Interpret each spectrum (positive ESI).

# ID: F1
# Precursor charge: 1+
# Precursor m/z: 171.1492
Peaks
89.071;100 C3H9N2O+ (C6H10 lost),
171.149;93 C9H19N2O+ (precursor),
72.045;89 C3H6NO+ (C6H13N lost),
111.008;33,
83.086;27 C6H11+ (C3H8N2O lost),
111.044;21,
125.096;18 C8H13O+ (CH6N2 lost),
153.091;18,
111.080;17 C7H11O+ (C2H8N2 lost),
156.093;16,
143.085;14,
148.978;13,
83.013;13,
125.060;12,
107.085;11 C8H11+ (CH8N2O lost),
83.050;9 C5H7O+ (C4H12N2 lost),
128.062;8,
68.998;8,
139.039;7,
55.055;7 C4H7+ (C5H12N2O lost),
97.029;7,
100.112;6 C6H14N+ (C3H5NO lost)
Assignment: Ion C9H19N2O+, likely [M+H]+ of C9H18N2O; structure open. Retention 161 s.

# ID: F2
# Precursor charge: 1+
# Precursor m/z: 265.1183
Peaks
265.118;100 C13H17N2O4+ (precursor),
105.070;50 C8H9+ (C5H8N2O4 lost),
159.080;38 C11H11O+ (C2H6N2O3 lost),
173.096;38 C12H13O+ (CH4N2O3 lost),
177.090;31 C11H13O2+ (C2H4N2O2 lost),
247.105;28,
147.080;28 C10H11O+ (C3H6N2O3 lost),
219.103;28,
119.086;26 C9H11+ (C4H6N2O4 lost),
133.101;25 C10H13+ (C3H4N2O4 lost),
233.128;25,
131.086;24 C10H11+ (C3H6N2O4 lost),
163.074;24,
233.094;24 C12H13N2O3+ (CH4O lost),
177.054;23,
205.087;23 C12H13O3+ (CH4N2O lost),
201.091;23,
145.102;22 C11H13+ (C2H4N2O4 lost),
135.081;22 C9H11O+ (C4H6N2O3 lost),
220.097;22 C12H14NO3+ (CH3NO lost),
176.107;21 C11H14NO+ (C2H3NO3 lost),
191.107;20 C12H15O2+ (CH2N2O2 lost)
Assignment: The ion is C13H17N2O4+. Retention 162 s.

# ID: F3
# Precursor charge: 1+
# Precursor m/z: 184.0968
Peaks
124.076;100 C7H10NO+ (C2H4O2 lost),
142.086;73 C7H12NO2+ (C2H2O lost),
110.060;61 C6H8NO+ (C3H6O2 lost),
123.081;50 C8H11O+ (CH3NO2 lost),
125.060;49 C7H9O2+ (C2H5NO lost),
121.065;48 C8H9O+ (CH5NO2 lost),
184.097;45 C9H14NO3+ (precursor),
138.091;30 C8H12NO+ (CH2O2 lost),
82.066;25 C5H8N+ (C4H6O3 lost),
152.070;22 C8H10NO2+ (CH4O lost),
95.086;21 C7H11+ (C2H3NO3 lost),
93.070;18 C7H9+ (C2H5NO3 lost),
166.086;17 C9H12NO2+ (H2O lost),
97.065;15 C6H9O+ (C3H5NO2 lost),
139.076;11 C8H11O2+ (CH3NO lost),
81.071;10 C6H9+ (C3H5NO3 lost),
149.060;10 C9H9O2+ (H2O + NH3 lost),
96.081;9 C6H10N+ (C3H4O3 lost),
128.144;8,
69.071;8 C5H9+ (C4H5NO3 lost),
166.124;7,
67.055;7 C5H7+ (C4H7NO3 lost)
Assignment: The ion is C9H14NO3+. Retention 163 s.

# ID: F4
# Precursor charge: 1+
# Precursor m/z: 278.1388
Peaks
246.112;100 C14H16NO3+ (CH4O lost),
278.139;50 C15H20NO4+ (precursor),
228.102;14 C14H14NO2+ (CH6O2 lost),
218.117;9,
260.129;8 C15H18NO3+ (H2O lost),
200.107;7 C13H14NO+ (C2H6O3 lost),
218.082;6 C12H12NO3+ (C3H8O lost),
232.097;5 C13H14NO3+ (C2H6O lost),
260.164;5,
214.087;4 C13H12NO2+ (C2H8O2 lost),
246.083;4,
204.101;4,
186.092;4,
232.136;4,
136.076;4,
190.087;3,
172.074;3,
233.130;3,
260.094;3,
174.091;3,
91.055;3,
110.060;3
Assignment: Ion C15H20NO4+, likely [M+H]+ of C15H19NO4; structure open. Retention 163 s.

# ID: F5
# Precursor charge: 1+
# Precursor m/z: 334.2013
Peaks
334.202;100 C19H28NO4+ (precursor),
74.097;11 C4H12N+,
316.192;10 C19H26NO3+ (H2O lost),
216.902;7,
176.144;3 C12H18N+ (C7H10O4 lost),
316.123;3,
190.159;3 C13H20N+ (C6H8O4 lost),
228.067;2,
234.150;2 C14H20NO2+ (C5H8O2 lost),
133.065;2 C9H9O+,
316.157;2,
288.129;2,
182.118;2 C10H16NO2+ (C9H12O2 lost),
303.319;2,
288.196;2 C18H26NO2+ (CH2O2 lost),
116.071;2 C5H10NO2+,
70.066;2 C4H8N+,
178.159;2 C12H20N+ (C7H8O4 lost),
136.076;2 C8H10NO+ (C11H18O3 lost),
316.084;1,
200.112;1,
96.081;1 C6H10N+
Assignment: The ion is C19H28NO4+. Retention 164 s.

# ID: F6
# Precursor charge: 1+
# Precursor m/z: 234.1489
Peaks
234.149;100 C14H20NO2+ (precursor),
160.112;52 C11H14N+ (C3H6O2 lost),
117.070;6 C9H9+ (C5H11NO2 lost),
206.117;5,
188.108;4 C12H14NO+ (C2H6O lost),
190.087;3 C11H12NO2+ (C3H8 lost),
188.144;3 C13H18N+ (CH2O2 lost),
143.086;3 C11H11+ (C3H9NO2 lost),
174.091;2 C11H12NO+ (C3H8O lost),
210.077;2,
216.138;2,
91.055;2,
58.066;2,
216.066;2,
160.076;2,
178.087;2,
190.123;2,
189.103;2,
145.102;2,
216.101;2,
174.129;1,
206.082;1
Assignment: The ion is C14H20NO2+. Retention 165 s.

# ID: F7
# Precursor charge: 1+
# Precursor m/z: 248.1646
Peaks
248.165;100 C15H22NO2+ (precursor),
129.070;27 C10H9+ (C5H13NO2 lost),
149.071;22,
203.082;20,
60.081;17 C3H10N+ (C12H12O2 lost),
147.080;13 C10H11O+ (C5H11NO lost),
174.128;11 C12H16N+ (C3H6O2 lost),
100.040;8 C4H6NO2+ (C11H16 lost),
115.055;4 C9H7+ (C6H15NO2 lost),
147.117;3 C11H15+ (C4H7NO2 lost),
55.019;3 C3H3O+ (C12H19NO lost),
146.097;3 C10H12N+ (C5H10O2 lost),
157.065;3,
202.088;3,
117.070;2 C9H9+ (C6H13NO2 lost),
188.107;2 C12H14NO+ (C3H8O lost),
233.142;2,
218.017;2,
112.076;2 C6H10NO+ (C9H12O lost),
220.098;2,
216.103;2,
188.073;2
Assignment: The ion is C15H22NO2+. Retention 168 s.

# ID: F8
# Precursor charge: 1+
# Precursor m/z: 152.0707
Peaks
124.076;100 C7H10NO+ (CO lost),
152.071;59 C8H10NO2+ (precursor),
96.081;12 C6H10N+ (C2O2 lost),
110.061;10 C6H8NO+ (C2H2O lost),
81.071;9 C6H9+ (C2HNO2 lost),
79.055;5 C6H7+ (C2H3NO2 lost),
134.060;4,
135.044;3,
106.066;3,
110.068;3,
96.045;3,
107.086;3,
106.073;2,
109.101;2,
107.049;2
Assignment: The ion is C8H10NO2+. Retention 177 s.

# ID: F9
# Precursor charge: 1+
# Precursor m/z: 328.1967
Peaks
117.055;100 C5H9O3+,
89.060;35 C4H9O2+,
59.050;28 C3H7O+,
74.097;28,
133.086;13 C6H13O3+ (C7H17NO5 lost),
161.081;5 C7H13O4+ (C6H17NO4 lost),
177.112;4,
293.101;4,
87.045;4,
222.113;3,
310.128;3,
175.112;3,
57.071;3,
103.040;3,
264.123;3,
250.107;3,
247.097;3,
95.049;3,
149.060;3,
219.102;3,
265.108;3,
282.132;3
Assignment: The ion is C13H30NO8+. Retention 178 s.

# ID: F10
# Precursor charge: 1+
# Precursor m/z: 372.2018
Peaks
74.097;100 C4H12N+,
88.040;29 C3H6NO2+,
95.086;14 C7H11+,
57.071;10 C4H9+,
203.106;9 C13H15O2+ (C5H15NO5 lost),
175.112;9 C12H15O+ (C6H15NO6 lost),
101.060;8 C5H9O2+,
319.117;7,
266.102;7,
202.123;6 C13H16NO+ (C5H14O6 lost),
354.192;6 C18H28NO6+ (H2O lost),
102.055;5 C4H8NO2+,
245.116;5,
219.102;4,
217.085;4,
99.045;4 C5H7O2+,
155.107;4 C9H15O2+,
83.050;4 C5H7O+,
248.095;4,
337.130;4,
119.086;4 C9H11+,
133.101;4 C10H13+
Assignment: Ion C18H30NO7+, likely [M+H]+ of C18H29NO7; structure open. Retention 180 s.

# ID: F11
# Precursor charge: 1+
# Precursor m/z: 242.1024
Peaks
210.076;100 C10H12NO4+ (CH4O lost),
124.076;41 C7H10NO+ (C4H6O4 lost),
182.081;39 C9H12NO3+ (C2H4O2 lost),
192.065;31 C10H10NO3+ (CH6O2 lost),
156.102;22 C8H14NO2+ (C3H2O3 lost),
224.091;18,
196.097;17 C10H14NO3+ (CH2O2 lost),
164.070;16 C9H10NO2+ (C2H6O3 lost),
242.101;15 C11H16NO5+ (precursor),
136.076;13 C8H10NO+ (C3H6O4 lost),
168.102;8 C9H14NO2+ (C2H2O3 lost),
59.050;8 C3H7O+ (C8H9NO4 lost),
160.108;7,
150.092;7 C9H12NO+ (C2H4O4 lost),
168.066;7 C8H10NO3+ (C3H6O2 lost),
139.076;6 C8H11O2+ (C3H5NO3 lost),
138.091;6 C8H12NO+ (C3H4O4 lost),
210.112;6,
121.065;5 C8H9O+ (C3H7NO4 lost),
122.060;5 C7H8NO+ (C4H8O4 lost),
154.086;5 C8H12NO2+ (C3H4O3 lost),
150.054;5
Assignment: Ion C11H16NO5+, likely [M+H]+ of C11H15NO5; structure open. Retention 184 s.

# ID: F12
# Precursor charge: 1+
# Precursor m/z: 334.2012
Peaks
334.202;100 C19H28NO4+ (precursor),
316.192;18 C19H26NO3+ (H2O lost),
74.097;13 C4H12N+,
316.122;6,
218.997;5,
288.127;4,
260.130;3,
93.071;3 C7H9+,
124.113;3 C8H14N+,
288.091;3,
246.117;3,
242.088;3,
256.098;3,
316.159;3,
270.117;2,
86.097;2 C5H12N+,
236.178;2 C15H24O2+•,
242.121;2,
274.180;2,
290.213;2 C18H28NO2+ (CO2 lost),
302.176;2 C18H24NO3+ (CH4O lost),
173.097;2 C12H13O+ (C7H15NO3 lost)
Assignment: The ion is C19H28NO4+. Retention 186 s.
Structure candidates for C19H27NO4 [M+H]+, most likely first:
Drotebanol, COc1ccc2c(c1OC)C13CCN(C)C(C2)C1(O)CCC(O)C3: 23%
COc1cc2c(cc1OC)C1CC(=O)C(CC(C)(C)O)CN1CC2: 3%
not listed: 74%

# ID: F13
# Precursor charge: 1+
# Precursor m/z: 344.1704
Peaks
93.070;100 C7H9+,
100.040;84 C4H6NO2+,
178.071;82 C6H12NO5+ (C10H14O2 lost),
148.112;77 C10H14N+ (C6H12O7 lost),
121.101;54 C9H13+,
146.045;48 C5H8NO4+ (C11H18O3 lost),
74.097;36 C4H12N+,
132.066;29 C5H10NO3+,
75.045;19 C3H7O2+,
111.081;14 C7H11O+,
82.029;8 C4H4NO+,
91.054;6 C7H7+,
81.070;5 C6H9+,
219.808;5,
149.096;5 C10H13O+ (C6H13NO6 lost),
57.034;5 C3H5O+,
160.060;4 C6H10NO4+ (C10H16O3 lost),
105.070;4,
107.086;4,
309.096;4,
95.086;4,
57.070;4
Assignment: The ion is C16H26NO7+. Retention 186 s.

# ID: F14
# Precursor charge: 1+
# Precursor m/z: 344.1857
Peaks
344.186;100 C20H26NO4+ (precursor),
74.097;95 C4H12N+,
148.112;92 C10H14N+ (C10H12O4 lost),
87.044;19 C4H7O2+,
219.056;8,
309.096;8,
268.097;7,
93.070;7 C7H9+,
83.050;6 C5H7O+,
281.102;6,
157.101;6 C12H13+ (C8H13NO4 lost),
57.071;6 C4H9+,
89.060;5,
145.101;5 C11H13+ (C9H13NO4 lost),
175.075;5 C11H11O2+ (C9H15NO2 lost),
177.091;5 C11H13O2+ (C9H13NO2 lost),
291.086;5,
187.078;5,
70.066;5 C4H8N+,
121.065;5 C8H9O+,
263.093;5,
217.086;5 C13H13O3+ (C7H13NO lost)
Assignment: The ion is C20H26NO4+. Retention 191 s.

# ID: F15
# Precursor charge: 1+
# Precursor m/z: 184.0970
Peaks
124.076;100 C7H10NO+ (C2H4O2 lost),
184.097;42 C9H14NO3+ (precursor),
138.091;26 C8H12NO+ (CH2O2 lost),
166.086;21 C9H12NO2+ (H2O lost),
110.060;19 C6H8NO+ (C3H6O2 lost),
142.086;4,
152.070;3,
95.086;3,
96.081;3,
125.060;3,
122.096;2,
123.081;2,
96.045;2,
110.097;2
Assignment: The ion is C9H14NO3+. Retention 192 s.

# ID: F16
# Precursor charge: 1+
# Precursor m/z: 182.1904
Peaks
182.190;100 C12H24N+ (precursor),
100.113;20 C6H14N+ (C6H10 lost),
83.086;17 C6H11+ (C6H13N lost),
164.071;8,
55.055;5 C4H7+ (C8H17N lost),
136.075;5,
138.091;4,
122.060;4,
164.106;3,
164.034;3,
124.076;3,
92.050;3,
139.982;2,
153.054;2,
109.028;2,
108.081;2,
116.967;1,
123.081;1,
154.085;1,
94.066;1,
150.092;1,
150.055;1
Assignment: The ion is C12H24N+. Retention 195 s.

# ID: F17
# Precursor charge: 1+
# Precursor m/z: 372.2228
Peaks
117.055;100 C5H9O3+,
74.097;59,
89.060;41 C4H9O2+,
59.050;27 C3H7O+,
372.221;20 C15H34NO9+ (precursor),
133.086;17 C6H13O3+,
161.081;5 C7H13O4+,
87.045;4 C4H7O2+,
57.071;4,
177.112;4,
337.130;3,
70.066;3,
291.122;3,
213.091;3,
319.118;3,
309.133;3,
103.040;2,
355.138;2,
161.095;2,
273.113;2
Assignment: The ion is C15H34NO9+. Retention 197 s.

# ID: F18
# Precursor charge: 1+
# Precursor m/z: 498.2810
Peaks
74.097;100 C4H12N+,
498.277;29 C24H40N3O8+ (precursor),
86.061;13 C4H8NO+,
177.088;11 C6H13N2O4+,
159.077;10 C6H11N2O3+,
462.260;10,
120.065;9 C4H10NO3+,
57.070;8 C4H9+,
142.050;7 C6H8NO3+,
480.266;7,
102.055;6 C4H8NO2+,
91.054;6 C7H7+,
84.045;5 C4H6NO+,
303.316;5,
58.066;5 C3H8N+,
123.081;5 C8H11O+,
80.050;4 C5H6N+,
93.071;4 C7H9+,
133.064;4,
202.087;4,
85.028;4,
147.079;4
Assignment: The ion is C24H40N3O8+. Retention 197 s.

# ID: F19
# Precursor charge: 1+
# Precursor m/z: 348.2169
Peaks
348.217;100 C20H30NO4+ (precursor),
316.191;38 C19H26NO3+ (CH4O lost),
74.097;15 C4H12N+,
124.112;10 C8H14N+,
330.207;3 C20H28NO3+ (H2O lost),
330.138;3,
330.100;2,
302.105;2,
302.141;2,
298.181;2 C19H24NO2+ (CH6O2 lost),
270.114;2,
288.092;2,
316.125;2,
214.126;2,
270.185;2 C18H24NO+ (C2H6O3 lost),
57.070;2 C4H9+,
131.085;2 C10H11+,
70.066;2 C4H8N+,
274.112;2,
133.065;2 C9H9O+,
121.065;2 C8H9O+,
256.102;1
Assignment: Ion C20H30NO4+, likely [M+H]+ of C20H29NO4; structure open. Retention 197 s.

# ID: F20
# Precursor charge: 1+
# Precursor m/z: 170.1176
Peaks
97.102;100 C7H13+ (C2H3NO2 lost),
83.086;83 C6H11+ (C3H5NO2 lost),
125.096;79 C8H13O+ (CH3NO lost),
107.086;77 C8H11+ (CH5NO2 lost),
55.055;51 C4H7+ (C5H9NO2 lost),
79.055;42 C6H7+ (C3H9NO2 lost),
124.112;41 C8H14N+ (CH2O2 lost),
170.118;38 C9H16NO2+ (precursor),
135.080;31 C9H11O+ (H2O + NH3 lost),
67.055;25 C5H7+ (C4H9NO2 lost),
142.123;25,
93.070;21 C7H9+ (C2H7NO2 lost),
81.070;17 C6H9+ (C3H7NO2 lost),
57.071;16,
86.061;15 C4H8NO+ (C5H8O lost),
100.112;15 C6H14N+ (C3H2O2 lost),
153.091;12,
109.101;10,
69.034;9 C4H5O+ (C5H11NO lost),
100.076;9,
69.070;9 C5H9+ (C4H7NO2 lost),
55.019;9 C3H3O+ (C6H13NO lost)
Assignment: Level 3: related to the [M+H-H2O]+ ion of Azelaic acid, O=C(O)CCCCCCCC(=O)O, with +HN -O (-0.9840 Da). Ion formula C9H16NO2+. Treat the relationship as a lead only. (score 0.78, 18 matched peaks). Retention 198 s.

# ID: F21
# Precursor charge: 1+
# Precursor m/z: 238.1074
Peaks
121.065;100 C8H9O+ (C4H7NO3 lost),
164.070;32 C9H10NO2+ (C3H6O2 lost),
238.107;22 C12H16NO4+ (precursor),
220.097;8 C12H14NO3+ (H2O lost),
178.050;7 C9H8NO3+ (C3H8O lost),
178.086;7,
93.070;6 C7H9+ (C5H7NO4 lost),
192.099;6,
150.091;5 C9H12NO+ (C3H4O3 lost),
220.060;5,
206.081;5 C11H12NO3+ (CH4O lost),
206.045;4,
210.112;4,
206.118;3,
164.106;3,
149.096;3,
219.275;3,
220.133;2,
91.055;2,
150.055;2,
123.080;2,
81.070;2
Assignment: Ion C12H16NO4+, likely [M+H]+ of C12H15NO4; structure open. Retention 199 s.
Structure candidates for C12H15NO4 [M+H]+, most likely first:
CC(C(=O)O)C(=O)NCCc1ccc(O)cc1: 13%
4-[2-(4-hydroxyphenyl)ethylamino]-4-oxobutanoic acid, O=C(O)CCC(=O)NCCc1ccc(O)cc1: 3%
not listed: 84%

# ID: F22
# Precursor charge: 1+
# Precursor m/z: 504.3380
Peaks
89.060;100 C4H9O2+,
133.086;54 C6H13O3+,
74.097;28,
177.112;12 C8H17O4+,
87.044;8 C4H7O2+,
131.070;3,
107.071;3,
459.277;3,
73.066;3,
303.327;2,
109.064;2,
354.059;2,
357.385;2
Assignment: The ion is C22H50NO11+. Retention 200 s.

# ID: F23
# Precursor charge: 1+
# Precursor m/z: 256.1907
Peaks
256.191;100 C14H26NO3+ (precursor),
58.066;18 C3H8N+ (C11H18O3 lost),
93.070;11 C7H9+ (C7H17NO3 lost),
85.089;10,
107.086;9 C8H11+ (C6H15NO3 lost),
133.101;9 C10H13+ (C4H13NO3 lost),
84.081;8 C5H10N+ (C9H16O3 lost),
238.180;6 C14H24NO2+ (H2O lost),
196.170;5 C12H22NO+ (C2H4O2 lost),
95.050;4 C6H7O+ (C8H19NO2 lost),
98.097;4 C6H12N+ (C8H14O3 lost),
109.101;4 C8H13+ (C6H13NO3 lost),
105.070;3 C8H9+ (C6H17NO3 lost),
81.071;3 C6H9+ (C8H17NO3 lost),
196.097;3,
151.112;3 C10H15O+ (C4H11NO2 lost),
161.096;3 C11H13O+ (C3H13NO2 lost),
86.097;3 C5H12N+ (C9H14O3 lost),
74.097;2 C4H12N+ (C10H14O3 lost),
109.065;2 C7H9O+ (C7H17NO2 lost),
238.108;2,
115.076;2 C6H11O2+ (C8H15NO lost)
Assignment: The ion is C14H26NO3+. Retention 201 s.

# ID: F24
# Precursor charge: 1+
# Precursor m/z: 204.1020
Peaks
130.065;100 C9H8N+ (C3H6O2 lost),
204.102;50 C12H14NO2+ (precursor),
75.045;24 C3H7O2+ (C9H7N lost),
173.083;4,
186.055;4,
158.059;4,
176.070;2
Assignment: The ion is C12H14NO2+. Retention 202 s.

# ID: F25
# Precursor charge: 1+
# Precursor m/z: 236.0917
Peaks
218.081;100 C12H12NO3+ (H2O lost),
236.092;78 C12H14NO4+ (precursor),
192.065;24 C10H10NO3+ (C2H4O lost),
200.070;8 C12H10NO2+ (2 H2O lost),
190.085;5,
148.075;5 C9H10NO+ (C3H4O3 lost),
176.069;4,
180.065;4,
192.099;4,
208.096;4,
204.102;3,
162.090;3,
218.269;3,
218.119;3,
131.050;2,
174.055;2
Assignment: The ion is C12H14NO4+. Retention 204 s.

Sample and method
Source given for the study: environmental samples
Mass spectrometer: Q Exactive HF
Preparation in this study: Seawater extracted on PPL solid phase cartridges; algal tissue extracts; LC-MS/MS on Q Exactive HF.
Extract: PPL solid phase extraction
Setting: kelp forest site 2
Water position: Benthos
Material: seawater dissolved organic matter
Title: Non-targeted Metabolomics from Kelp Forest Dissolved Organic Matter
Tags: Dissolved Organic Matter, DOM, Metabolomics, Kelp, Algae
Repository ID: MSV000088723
